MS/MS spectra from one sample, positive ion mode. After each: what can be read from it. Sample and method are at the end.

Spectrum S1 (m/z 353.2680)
strong (>30%): 55.0176 [C3H3O+] 57.0331 [C3H5O+] 67.0535 [C5H7+] 81.0706 [C6H9+]
medium (5-30%): 55.0542 [C4H7+] 71.0855 [C5H11+] 80.0580 81.0324 91.0533 [C7H7+] 95.0860 [C7H11+]
What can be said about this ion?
Composition C21H37O4+; not identified further. tR 162 s.

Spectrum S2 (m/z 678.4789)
strong (>30%): 71.0852 [C5H11+] 89.0597 [C4H9O2+] 133.0857 [C6H13O3+] 177.1114 [C8H17O4+] 291.2306 [C19H31O2+] 661.4517 [C35H65O11+ loss of NH3] 662.4550 678.4790 [precursor]
medium (5-30%): 87.0436 [C4H7O2+] 131.0700 [C6H11O3+]
Best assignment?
Likely formula C35H64O11 ([M+NH4]+, ion C35H68NO11+). tR 240 s.
Possible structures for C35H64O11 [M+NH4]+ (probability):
CCCCCCCCCc1ccc(OCCOCCOCCOCCOCCOCCOCCOCCOCCOCCO)cc1 0.27
CCCCCCC(C)(C)c1ccc(OCCOCCOCCOCCOCCOCCOCCOCCOCCOCCO)cc1 0.16
CC(C)CC(C)CC(C)c1ccc(OCCOCCOCCOCCOCCOCCOCCOCCOCCOCCO)cc1 0.04
not listed 0.53

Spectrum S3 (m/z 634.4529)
strong (>30%): 57.0700 [C4H9+] 71.0855 [C5H11+] 89.0598 [C4H9O2+] 121.0646 [C8H9O+] 133.0850 [C6H13O3+]
medium (5-30%): 85.1010 [C6H13+] 87.0430 147.0799 [C10H11O+] 247.2055 [C17H27O+] 291.2312 [C19H31O2+]
Which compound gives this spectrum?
Composition C33H64NO10+; not identified further. tR 257 s.

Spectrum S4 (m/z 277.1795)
strong (>30%): 55.0181 [C3H3O+] 55.0542 [C4H7+] 79.0543 [C6H7+ loss of C11H18O3] 81.0697 [C6H9+ loss of C11H16O3]
medium (5-30%): 67.0535 [C5H7+] 69.0704 [C5H9+] 82.0733 93.0697 [C7H9+ loss of C10H16O3] 109.0639 [C7H9O+ loss of C10H16O2] 137.0588 [C8H9O2+ loss of C9H16O]
Which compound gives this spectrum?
Composition C17H25O3+; not identified further. tR 259 s.

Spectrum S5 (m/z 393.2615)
strong (>30%): 67.0552 [C5H7+] 69.0695 [C5H9+] 71.0862 [C5H11+] 81.0709 85.0277 [C4H5O2+] 89.0594 95.0845 393.2607 [precursor]
medium (5-30%): 107.0845 [C8H11+] 115.0379
Annotation?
Composition C21H38NaO5+; not identified further. Another ion of the same compound would help confirm this. tR 164 s.

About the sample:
Source: Tunicata
MS platform: 6545 Q-TOF LC/MS
Preparation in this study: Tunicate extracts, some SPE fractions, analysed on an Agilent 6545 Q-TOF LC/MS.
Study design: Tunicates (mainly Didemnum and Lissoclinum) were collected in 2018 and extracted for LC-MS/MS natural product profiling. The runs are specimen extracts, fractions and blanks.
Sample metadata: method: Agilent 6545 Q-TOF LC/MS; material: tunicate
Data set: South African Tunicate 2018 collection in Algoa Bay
